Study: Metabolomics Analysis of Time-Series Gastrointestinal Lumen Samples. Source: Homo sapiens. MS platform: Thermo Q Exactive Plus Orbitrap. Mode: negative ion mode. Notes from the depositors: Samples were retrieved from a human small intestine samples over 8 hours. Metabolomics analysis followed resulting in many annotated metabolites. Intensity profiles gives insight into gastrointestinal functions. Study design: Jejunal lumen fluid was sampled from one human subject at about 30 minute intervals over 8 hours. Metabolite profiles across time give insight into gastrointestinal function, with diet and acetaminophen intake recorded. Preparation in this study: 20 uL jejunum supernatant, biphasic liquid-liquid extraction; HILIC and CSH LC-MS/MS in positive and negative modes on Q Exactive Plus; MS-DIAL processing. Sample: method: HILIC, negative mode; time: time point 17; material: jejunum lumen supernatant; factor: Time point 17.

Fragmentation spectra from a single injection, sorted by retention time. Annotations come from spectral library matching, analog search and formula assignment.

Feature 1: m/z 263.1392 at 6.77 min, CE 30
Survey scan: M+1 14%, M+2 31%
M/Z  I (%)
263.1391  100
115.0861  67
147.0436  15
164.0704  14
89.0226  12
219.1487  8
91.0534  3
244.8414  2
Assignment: Neutral formula C14H20N2O3 ([M-H]-); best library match Valylphenylalanine, SMILES C(=O)(NC(Cc1ccccc1)C(=O)O)C(N)C(C)C. A positional isomer or stereoisomer could give the same spectrum. Class: Organic acids and derivatives > Carboxylic acids and derivatives.
Peak assignments: 263.1391 = precursor; 219.1487 = C13H19N2O- (loss of CO2); 164.0704 = C9H10NO2- from *NC(Cc1ccccc1)C(=O)O; 147.0436 = C9H7O2- from *C(Cc1ccccc1)C(=O)O; 115.0861 = C5H11N2O- from *NC(=O)C(N)C(C)C; 91.0534 = C7H7- from *Cc1ccccc1

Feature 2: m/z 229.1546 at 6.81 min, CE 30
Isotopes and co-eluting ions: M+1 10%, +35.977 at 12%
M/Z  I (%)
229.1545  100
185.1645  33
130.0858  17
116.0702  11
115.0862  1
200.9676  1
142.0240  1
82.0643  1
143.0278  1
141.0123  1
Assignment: C11H21N2O3-; most likely C11H22N2O3 as [M-H]-. No structure assigned. Likely class: Carboxylic acids and derivatives. Confidence 1.00.
Peak assignments: 229.1545 = precursor; 185.1645 = C10H21N2O- (loss of CO2); 130.0858 = C6H12NO2- (loss of C5H9NO); 116.0702 = C5H10NO2-
Candidates for C11H22N2O3 [M-H]-, with the chance of each: 0.24 Valylleucine, CC(C)CC(NC(=O)C(N)C(C)C)C(=O)O; 0.15 ValylIsoleucine, CCC(C)C(NC(=O)C(N)C(C)C)C(=O)O; 0.03 Leucylvaline, CC(C)CC(N)C(=O)NC(C(=O)O)C(C)C; 0.58 something else

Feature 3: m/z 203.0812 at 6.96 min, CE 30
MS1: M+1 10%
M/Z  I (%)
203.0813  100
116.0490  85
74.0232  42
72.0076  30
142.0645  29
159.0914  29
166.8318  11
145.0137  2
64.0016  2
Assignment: Neutral formula C11H12N2O2 ([M-H]-); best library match Tryptophan, SMILES NC(Cc1c[nH]c2ccccc12)C(=O)O. Class: Organoheterocyclic compounds / Indoles and derivatives.
Peak assignments: 203.0813 = precursor; 159.0914 = C10H11N2- (loss of CO2); 142.0645 = C10H8N- (loss of CH3NO2); 116.0490 = C8H6N- from *c1c[nH]c2ccccc12; 74.0232 = C2H4NO2- glycinate; 72.0076 = C2H2NO2-

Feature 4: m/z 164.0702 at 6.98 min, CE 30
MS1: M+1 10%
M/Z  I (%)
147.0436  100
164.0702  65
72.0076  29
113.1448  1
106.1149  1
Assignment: C9H10NO2-; most likely C9H11NO2 as [M-H]-. No structure assigned. Confidence 0.91.
Peak assignments: 164.0702 = precursor; 147.0436 = C9H7O2- (loss of NH3); 72.0076 = C2H2NO2- (loss of C7H8)
Candidates for C9H11NO2 [M-H]-, with the chance of each: 0.32 Phenylalanine, NC(Cc1ccccc1)C(=O)O; 0.68 something else

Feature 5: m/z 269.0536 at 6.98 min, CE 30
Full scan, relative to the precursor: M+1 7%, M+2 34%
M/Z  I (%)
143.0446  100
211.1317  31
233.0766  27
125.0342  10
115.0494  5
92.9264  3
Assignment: C8H14ClN2O6-; most likely C8H14N2O6 as [M+Cl]-. No structure assigned. Confidence 0.93.
Peak assignments: 233.0766 = C8H13N2O6- (loss of HCl); 143.0446 = C5H7N2O3-; 125.0342 = C5H5N2O2-; 115.0494 = C4H7N2O2-
Candidates for C8H14N2O6 [M+Cl]-, with the chance of each: 0.25 O=CNCC(=O)NC1OC(CO)C(O)C1O; 0.10 O=CNCC(=O)NC1OCC(O)C(O)C1O (in silico); 0.06 NC(=O)CN(C=O)C1OC(CO)C(O)C1O; 0.59 something else

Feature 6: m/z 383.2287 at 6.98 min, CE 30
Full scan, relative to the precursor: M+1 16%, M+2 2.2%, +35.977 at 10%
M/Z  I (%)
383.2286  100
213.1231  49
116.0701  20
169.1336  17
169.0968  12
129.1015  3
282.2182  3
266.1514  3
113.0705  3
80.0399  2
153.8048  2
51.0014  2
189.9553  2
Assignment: Composition C18H31N4O5-; not identified further. Likely class: Polypeptides. Confidence 0.99.
Peak assignments: 383.2286 = precursor; 213.1231 = C10H17N2O3-; 169.1336 = C9H17N2O-; 169.0968 = C8H13N2O2-; 129.1015 = C6H13N2O-; 116.0701 = C5H10NO2-; 113.0705 = C5H9N2O-

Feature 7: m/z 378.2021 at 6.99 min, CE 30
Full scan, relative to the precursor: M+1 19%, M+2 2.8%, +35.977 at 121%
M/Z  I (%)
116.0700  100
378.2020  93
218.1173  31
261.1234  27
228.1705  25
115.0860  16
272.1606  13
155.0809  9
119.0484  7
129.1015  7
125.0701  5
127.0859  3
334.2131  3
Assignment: Composition C19H28N3O5-; not identified further. Confidence 1.00.
Peak assignments: 378.2020 = precursor; 261.1234 = C14H17N2O3-; 218.1173 = C13H16NO2-; 155.0809 = C7H11N2O2-; 129.1015 = C6H13N2O-; 125.0701 = C6H9N2O-; 119.0484 = C8H7O-; 116.0700 = C5H10NO2-; 115.0860 = C5H11N2O-

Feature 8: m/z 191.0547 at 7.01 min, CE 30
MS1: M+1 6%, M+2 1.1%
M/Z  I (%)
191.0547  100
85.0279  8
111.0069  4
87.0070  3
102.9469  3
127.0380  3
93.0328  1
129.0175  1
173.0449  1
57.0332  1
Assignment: Level 3: C7H12O6 | [M-H]- | Quinic acid or isomer | C1C(O)C(O)C(O)CC1(O)C(=O)O. Class: Organooxygen compounds.
Peak assignments: 191.0547 = precursor; 173.0449 = C7H9O5- (loss of H2O); 127.0380 = C6H7O3- (loss of CH2O2 + H2O); 93.0328 = C6H5O- (loss of CH6O5); 87.0070 = C3H3O3-; 85.0279 = C4H5O2-

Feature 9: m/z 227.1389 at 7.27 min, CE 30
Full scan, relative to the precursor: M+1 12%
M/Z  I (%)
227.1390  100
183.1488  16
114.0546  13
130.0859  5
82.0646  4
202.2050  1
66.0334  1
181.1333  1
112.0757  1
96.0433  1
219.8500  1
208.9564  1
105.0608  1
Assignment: Composition C11H19N2O3-; not identified further. Likely class: Carboxylic acids and derivatives. Confidence 1.00.
Peak assignments: 227.1390 = precursor; 183.1488 = C10H19N2O- (loss of CO2); 181.1333 = C10H17N2O- (loss of CH2O2); 130.0859 = C6H12NO2- (loss of C5H7NO); 114.0546 = C5H8NO2-; 112.0757 = C6H10NO-; 96.0433 = C5H6NO-; 82.0646 = C5H8N-; 66.0334 = C4H4N-

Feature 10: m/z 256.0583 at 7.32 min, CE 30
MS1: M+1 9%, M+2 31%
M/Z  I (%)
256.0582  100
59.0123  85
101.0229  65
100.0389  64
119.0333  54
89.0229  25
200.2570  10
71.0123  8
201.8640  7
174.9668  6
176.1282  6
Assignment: Level 2: N-acetylglucosamine | C8H15NO6 | [M+Cl]- | CC(O)=NC1C(O)OC(CO)C(O)C1O The isomer N-Acetyl-D-Mannosamine (CC(=O)NC(C=O)C(O)C(O)C(O)CO) fits about as well. Class: Organic oxygen compounds > Organooxygen compounds.
Peak assignments: 256.0582 = precursor; 119.0333 = C4H7O4-; 101.0229 = C4H5O3-; 100.0389 = C4H6NO2-; 89.0229 = C3H5O3-; 71.0123 = C3H3O2-; 59.0123 = C2H3O2-

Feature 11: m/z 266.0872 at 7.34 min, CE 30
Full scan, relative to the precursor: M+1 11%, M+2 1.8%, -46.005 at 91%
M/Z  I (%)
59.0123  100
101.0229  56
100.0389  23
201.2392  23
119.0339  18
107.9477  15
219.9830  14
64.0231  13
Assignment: Composition C9H16NO8-; not identified further. Likely class: Organooxygen compounds. Confidence 1.00.
Peak assignments: 119.0339 = C4H7O4-; 101.0229 = C4H5O3-; 100.0389 = C4H6NO2-; 59.0123 = C2H3O2-

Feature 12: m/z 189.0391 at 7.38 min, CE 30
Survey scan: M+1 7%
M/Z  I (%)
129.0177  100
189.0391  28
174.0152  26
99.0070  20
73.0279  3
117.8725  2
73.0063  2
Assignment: Composition C7H9O6-; not identified further. Confidence 1.00.
Peak assignments: 189.0391 = precursor; 129.0177 = C5H5O4- (loss of C2H4O2); 99.0070 = C4H3O3- (loss of C3H6O3)

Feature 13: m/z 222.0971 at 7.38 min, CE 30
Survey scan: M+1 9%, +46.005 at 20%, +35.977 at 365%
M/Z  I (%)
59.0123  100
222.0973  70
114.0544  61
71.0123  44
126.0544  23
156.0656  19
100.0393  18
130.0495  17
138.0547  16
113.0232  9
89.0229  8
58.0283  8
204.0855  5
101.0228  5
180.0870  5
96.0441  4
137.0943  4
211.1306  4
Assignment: Composition C8H16NO6-; not identified further. Likely class: Organooxygen compounds. Confidence 1.00.
Peak assignments: 222.0973 = precursor; 204.0855 = C8H14NO5- (loss of H2O); 180.0870 = C6H14NO5- (loss of C2H2O); 156.0656 = C7H10NO3- (loss of CH6O3); 138.0547 = C7H8NO2- (loss of CH8O4); 130.0495 = C5H8NO3- (loss of C3H8O3); 126.0544 = C6H8NO2- (loss of C2H8O4); 114.0544 = C5H8NO2-; 113.0232 = C5H5O3-; 101.0228 = C4H5O3-; 100.0393 = C4H6NO2-; 96.0441 = C5H6NO-; 89.0229 = C3H5O3-; 71.0123 = C3H3O2-; 59.0123 = C2H3O2-; 58.0283 = C2H4NO-

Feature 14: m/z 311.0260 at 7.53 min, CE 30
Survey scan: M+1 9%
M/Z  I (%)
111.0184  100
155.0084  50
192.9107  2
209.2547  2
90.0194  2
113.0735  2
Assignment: Composition C10H7N4O8-; not identified further. Another ion of the same compound would help confirm this. Confidence 0.98.
Peak assignments: 155.0084 = C5H3N2O4-; 111.0184 = C4H3N2O2-

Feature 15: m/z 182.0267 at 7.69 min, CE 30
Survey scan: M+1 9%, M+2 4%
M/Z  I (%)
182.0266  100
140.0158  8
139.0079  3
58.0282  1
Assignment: Composition C8H8NO2S-; not identified further. May be an in-source fragment. Confidence 1.00.
Peak assignments: 182.0266 = precursor; 140.0158 = C6H6NOS- (loss of C2H2O); 58.0282 = C2H4NO-

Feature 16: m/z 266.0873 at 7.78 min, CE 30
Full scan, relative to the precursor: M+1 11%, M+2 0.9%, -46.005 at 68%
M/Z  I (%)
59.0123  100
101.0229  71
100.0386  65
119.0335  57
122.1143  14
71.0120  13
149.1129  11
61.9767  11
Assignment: [M+HCOO]-, C8H15NO6, CC(O)=NC1C(O)OC(CO)C(O)C1O, N-acetylglucosamine [level 2] Ambiguous: N-Acetyl-D-Mannosamine (CC(=O)NC(C=O)C(O)C(O)C(O)CO) fits too. Belongs to Organooxygen compounds.
Peak assignments: 119.0335 = C4H7O4-; 101.0229 = C4H5O3-; 100.0386 = C4H6NO2-; 71.0120 = C3H3O2-; 59.0123 = C2H3O2-

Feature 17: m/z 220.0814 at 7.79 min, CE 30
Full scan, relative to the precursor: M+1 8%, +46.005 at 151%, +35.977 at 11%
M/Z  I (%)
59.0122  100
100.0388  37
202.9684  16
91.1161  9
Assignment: C8H14NO6-; most likely C8H15NO6 as [M-H]-. No structure assigned. Confidence 0.92.
Peak assignments: 100.0388 = C4H6NO2-; 59.0122 = C2H3O2-
Candidates for C8H15NO6 [M-H]-, with the chance of each: 0.30 N-acetylglucosamine, CC(=O)NC1C(O)OC(CO)C(O)C1O; 0.04 N-Acetyl-D-Mannosamine, CC(=O)NC(C=O)C(O)C(O)C(O)CO; 0.66 something else

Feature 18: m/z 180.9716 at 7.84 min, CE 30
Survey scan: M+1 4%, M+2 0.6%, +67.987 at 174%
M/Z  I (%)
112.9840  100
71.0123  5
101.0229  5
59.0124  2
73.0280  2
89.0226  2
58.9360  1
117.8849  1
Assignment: Not annotated.

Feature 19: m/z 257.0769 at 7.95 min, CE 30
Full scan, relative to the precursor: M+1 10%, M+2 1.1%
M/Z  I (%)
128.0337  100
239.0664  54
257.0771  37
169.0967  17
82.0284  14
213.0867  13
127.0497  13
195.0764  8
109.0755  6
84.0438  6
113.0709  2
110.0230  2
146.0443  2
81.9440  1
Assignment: Composition C10H13N2O6-; not identified further. Likely class: Carboxylic acids and derivatives. Confidence 1.00.
Peak assignments: 257.0771 = precursor; 239.0664 = C10H11N2O5- (loss of H2O); 213.0867 = C9H13N2O4- (loss of CO2); 195.0764 = C9H11N2O3- (loss of CH2O3); 169.0967 = C8H13N2O2- (loss of C2O4); 128.0337 = C5H6NO3-; 127.0497 = C5H7N2O2-; 109.0755 = C6H9N2-; 84.0438 = C4H6NO-; 82.0284 = C4H4NO-

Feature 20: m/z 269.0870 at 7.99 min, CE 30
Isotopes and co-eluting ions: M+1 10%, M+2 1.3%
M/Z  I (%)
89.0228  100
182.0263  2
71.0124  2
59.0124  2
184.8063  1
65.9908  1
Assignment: Composition C9H17O9-; not identified further. Confidence 0.99.
Peak assignments: 89.0228 = C3H5O3-

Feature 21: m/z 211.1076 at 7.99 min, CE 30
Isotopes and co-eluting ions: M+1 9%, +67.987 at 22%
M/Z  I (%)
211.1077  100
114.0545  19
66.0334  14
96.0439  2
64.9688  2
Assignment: C10H15N2O3-; most likely C10H16N2O3 as [M-H]-. No structure assigned. Likely class: Carboxylic acids and derivatives. Confidence 0.99.
Peak assignments: 211.1077 = precursor; 114.0545 = C5H8NO2- (loss of C5H7NO); 96.0439 = C5H6NO-; 66.0334 = C4H4N-
Candidates for C10H16N2O3 [M-H]-, with the chance of each: 0.46 Pro-Pro, O=C(O)C1CCCN1C(=O)C1CCCN1; 0.54 something else

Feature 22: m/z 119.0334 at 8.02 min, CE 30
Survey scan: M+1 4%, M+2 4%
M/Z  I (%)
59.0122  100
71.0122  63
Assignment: Composition C4H7O4-; not identified further. Confidence 0.92.
Peak assignments: 71.0122 = C3H3O2- (loss of CH4O2); 59.0122 = C2H3O2- (loss of C2H4O2)
